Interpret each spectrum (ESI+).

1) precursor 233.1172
Medium [4–15 %]: m/z 119.0854 [C9H11+ (loss of C5H6O3)] 91.0542 [C7H7+ (loss of C7H10O3)] 135.0439 [C8H7O2+ (loss of C6H10O)] 143.0854 [C11H11+ (loss of C3H6O3)] 129.0697 [C10H9+ (loss of C4H8O3)]
Strong [15–50 %]: m/z 233.1176 [C14H17O3+ (precursor)] 169.1010 [C13H13+ (loss of CH2O2 + H2O)] 215.1066 [C14H15O2+ (loss of H2O)] 187.1115 [C13H15O+ (loss of CH2O2)] 159.1167 [C12H15+ (loss of C2H2O3)] 81.0700 [C6H9+ (loss of C8H8O3)] 105.0698 [C8H9+ (loss of C6H8O3)] 153.0545 [C8H9O3+ (loss of C6H8)]
Very strong [> 50 %]: m/z 69.0338 [C4H5O+ (loss of C10H12O2)]
Annotation: Composition C14H17O3+; not identified further. Retention 3.5 min.

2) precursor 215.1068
Strong [15–50 %]: m/z 145.0646 [C10H9O+ (loss of C4H6O)] 187.1116 [C13H15O+ (loss of CO)] 143.0855 [C11H11+ (loss of C3H4O2)] 141.0697 [C11H9+ (loss of C3H6O2)] 197.0959 [C14H13O+ (loss of H2O)] 129.0697 [C10H9+ (loss of C4H6O2)] 154.0776 [C12H10+•] 159.0804 [C11H11O+ (loss of C3H4O)] 173.0596 [C11H9O2+ (loss of C3H6)] 159.1167 [C12H15+ (loss of C2O2)] 117.0697 [C9H9+ (loss of C5H6O2)]
Very strong [> 50 %]: m/z 169.1010 [C13H13+ (loss of CH2O2)] 215.1068 [C14H15O2+ (precursor)] 69.0338 [C4H5O+ (loss of C10H10O)]
Annotation: Composition C14H15O2+; not identified further. Co-elutes with scan 1, which gives this ion as a fragment: possibly formed in the source. Retention 3.5 min.

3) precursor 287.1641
Medium [4–15 %]: m/z 223.1480 [C17H19+ (loss of CH2O2 + H2O)] 157.1011 [C12H13+ (loss of C6H10O3)] 183.1167 [C14H15+ (loss of C4H8O3)] 159.1168 [C12H15+ (loss of C6H8O3)] 199.1480 [C15H19+ (loss of C3H4O3)] 145.1009 [C11H13+ (loss of C7H10O3)] 259.1688 [C17H23O2+ (loss of CO)]
Strong [15–50 %]: m/z 269.1533 [C18H21O2+ (loss of H2O)] 173.0208 167.0339 241.1586 [C17H21O+ (loss of CH2O2)] 227.1430 [C16H19O+ (loss of C2H4O2)] 209.1324 [C16H17+ (loss of C2H6O3)]
Very strong [> 50 %]: m/z 287.1639 [C18H23O3+ (precursor)]
Annotation: Composition C18H23O3+; not identified further. Retention 3.6 min.

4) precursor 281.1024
Medium [4–15 %]: m/z 139.0389 [C7H7O3+ (loss of C7H10O3)] 199.0751 [C13H11O2+ (loss of CH6O4)] 207.1016 [C12H15O3+ (loss of C2H2O3)] 236.1042 [C13H16O4+•]
Strong [15–50 %]: m/z 168.0780 [C9H12O3+•] 217.0860 [C13H13O3+ (loss of CH2O2 + H2O)] 263.0915 [C14H15O5+ (loss of H2O)] 191.0703 [C11H11O3+ (loss of C3H6O3)] 191.1064 [C12H15O2+ (loss of C2H2O4)] 205.0859 [C12H13O3+ (loss of C2H4O3)] 237.1119 [C13H17O4+ (loss of CO2)]
Very strong [> 50 %]: m/z 175.0753 [C11H11O2+ (loss of C3H6O4)] 173.0597 [C11H9O2+ (loss of C3H8O4)] 281.1022 [C14H17O6+ (precursor)]
Annotation: Best formula C14H16O6 as [M+H]+; not identified further. Retention 3.6 min.

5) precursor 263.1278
Medium [4–15 %]: m/z 171.1167 [C13H15+ (loss of C2H4O4)] 199.1116 [C14H15O+ (loss of CH2O2 + H2O)] 93.0699 [C7H9+ (loss of C8H10O4)] 143.0855 [C11H11+ (loss of C4H8O4)] 145.1011 [C11H13+ (loss of C4H6O4)] 205.0860 [C12H13O3+ (loss of C3H6O)] 69.0338 [C4H5O+ (loss of C11H14O3)]
Strong [15–50 %]: m/z 263.1276 [C15H19O4+ (precursor)] 245.1171 [C15H17O3+ (loss of H2O)] 189.1272 [C13H17O+ (loss of C2H2O3)] 123.0440 [C7H7O2+ (loss of C8H12O2)] 149.0596 [C9H9O2+ (loss of C6H10O2)]
Very strong [> 50 %]: m/z 217.1223 [C14H17O2+ (loss of CH2O2)] 235.1328 [C14H19O3+ (loss of CO)]
Annotation: Composition C15H19O4+; not identified further. Retention 3.6 min.

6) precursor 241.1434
Strong [15–50 %]: m/z 93.0699 [C7H9+ (loss of C6H12O4)] 205.1223 [C13H17O2+ (loss of 2 H2O)] 149.1325 [C11H17+ (loss of C2H4O4)] 177.1274 [C12H17O+ (loss of CH2O2 + H2O)] 159.1168 [C12H15+ (loss of CH6O4)] 223.1327 [C13H19O3+ (loss of H2O)] 95.0855 [C7H11+ (loss of C6H10O4)] 107.0855 [C8H11+ (loss of C5H10O4)] 81.0700 [C6H9+ (loss of C7H12O4)] 139.0753 [C8H11O2+ (loss of C5H10O2)] 55.0547 [C4H7+ (loss of C9H14O4)]
Very strong [> 50 %]: m/z 241.1432 [C13H21O4+ (precursor)] 121.1012 195.1379 [C12H19O2+ (loss of CH2O2)]
Annotation: C13H21O4+; most likely C13H20O4 as [M+H]+. No structure assigned. Retention 3.6 min.

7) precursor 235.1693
Strong [15–50 %]: m/z 235.1702 [C15H23O2+ (precursor)] 217.1225 119.0855 [C9H11+ (loss of C6H12O2)] 105.0698 [C8H9+ (loss of C7H14O2)] 165.0910 [C10H13O2+ (loss of C5H10)] 137.0597 [C8H9O2+ (loss of C7H14)] 133.1010 [C10H13+ (loss of C5H10O2)] 93.0699 [C7H9+ (loss of C8H14O2)] 121.1011 217.1577 [C15H21O+ (loss of H2O)]
Very strong [> 50 %]: m/z 189.1272 [C13H17O+ (loss of C2H6O)] 69.0338 [C4H5O+ (loss of C11H18O)] 81.0700 [C6H9+ (loss of C9H14O2)] 193.0858
Annotation: Composition C15H23O2+; not identified further. Retention 3.6 min.

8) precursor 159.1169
Weak [≤ 4 %]: m/z 67.0546 [C5H7+ (loss of C7H8)] 129.0698 [C10H9+ (loss of C2H6)] 119.0856 [C9H11+ (loss of C3H4)] 79.0544 [C6H7+ (loss of C6H8)]
Medium [4–15 %]: m/z 144.0933 [C11H12+•] 123.0803 105.0699 [C8H9+ (loss of C4H6)] 91.0542 [C7H7+ (loss of C5H8)]
Strong [15–50 %]: m/z 131.0854 [C10H11+ (loss of C2H4)] 99.0804 95.0855 [C7H11+ (loss of C5H4)] 117.0698 [C9H9+ (loss of C3H6)]
Very strong [> 50 %]: m/z 159.1168 [C12H15+ (precursor)] 81.0700 [C6H9+ (loss of C6H6)]
Annotation: Composition C12H15+; not identified further. Retention 3.7 min.

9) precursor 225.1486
Strong [15–50 %]: m/z 207.1375 [C13H19O2+ (loss of H2O)] 179.1430 [C12H19O+ (loss of CH2O2)] 133.1012 [C10H13+ (loss of C3H8O3)] 81.0701 [C6H9+ (loss of C7H12O3)] 95.0856 [C7H11+ (loss of C6H10O3)] 207.0652 139.1117 [C9H15O+ (loss of C4H6O2)] 69.0702 [C5H9+ (loss of C8H12O3)] 105.0699 [C8H9+ (loss of C5H12O3)] 189.1275 [C13H17O+ (loss of 2 H2O)] 119.0855 [C9H11+ (loss of C4H10O3)] 179.0704
Very strong [> 50 %]: m/z 225.1484 [C13H21O3+ (precursor)] 161.1325 [C12H17+ (loss of CH2O2 + H2O)]
Annotation: C13H21O3+; most likely C13H20O3 as [M+H]+. No structure assigned. Retention 3.7 min.

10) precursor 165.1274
Medium [4–15 %]: m/z 95.0855 [C7H11+ (loss of C4H6O)] 91.0542 [C7H7+ (loss of C4H10O)] 109.0648 [C7H9O+ (loss of C4H8)] 137.0960 [C9H13O+ (loss of C2H4)] 67.0546 [C5H7+ (loss of C6H10O)] 123.0803 [C8H11O+ (loss of C3H6)]
Strong [15–50 %]: m/z 121.1011 105.0699 [C8H9+ (loss of C3H8O)] 81.0700 [C6H9+ (loss of C5H8O)] 119.0855 [C9H11+ (loss of C2H6O)] 107.0855 [C8H11+ (loss of C3H6O)] 93.0699 [C7H9+ (loss of C4H8O)]
Very strong [> 50 %]: m/z 165.1274 [C11H17O+ (precursor)] 147.1167 [C11H15+ (loss of H2O)]
Annotation: Composition C11H17O+; not identified further. Likely class: Organooxygen compounds. Retention 3.8 min.

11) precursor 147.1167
Weak [≤ 4 %]: m/z 55.0547 [C4H7+ (loss of C7H8)] 145.1011 67.0546 79.0544 81.0700
Strong [15–50 %]: m/z 119.0491 91.0542 [C7H7+ (loss of C4H8)]
Very strong [> 50 %]: m/z 147.1167 [C11H15+ (precursor)] 105.0699 [C8H9+ (loss of C3H6)] 119.0855 [C9H11+ (loss of C2H4)]
Annotation: Composition C11H15+; not identified further. Retention 3.8 min.

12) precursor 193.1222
Medium [4–15 %]: m/z 175.1117 [C12H15O+ (loss of H2O)] 109.0648 [C7H9O+ (loss of C5H8O)] 95.0855 [C7H11+ (loss of C5H6O2)] 107.0855 [C8H11+ (loss of C4H6O2)] 81.0700 [C6H9+ (loss of C6H8O2)]
Strong [15–50 %]: m/z 193.1221 [C12H17O2+ (precursor)] 105.0699 [C8H9+ (loss of C4H8O2)] 133.1011 [C10H13+ (loss of C2H4O2)] 83.0492 [C5H7O+ (loss of C7H10O)] 149.0960 [C10H13O+ (loss of C2H4O)] 119.0855 [C9H11+ (loss of C3H6O2)] 165.1273 [C11H17O+ (loss of CO)] 175.1479
Very strong [> 50 %]: m/z 147.1167 [C11H15+ (loss of CH2O2)]
Annotation: Composition C12H17O2+; not identified further. Retention 3.8 min.

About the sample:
Source given for the study: environmental samples
Instrument: Q Exactive
This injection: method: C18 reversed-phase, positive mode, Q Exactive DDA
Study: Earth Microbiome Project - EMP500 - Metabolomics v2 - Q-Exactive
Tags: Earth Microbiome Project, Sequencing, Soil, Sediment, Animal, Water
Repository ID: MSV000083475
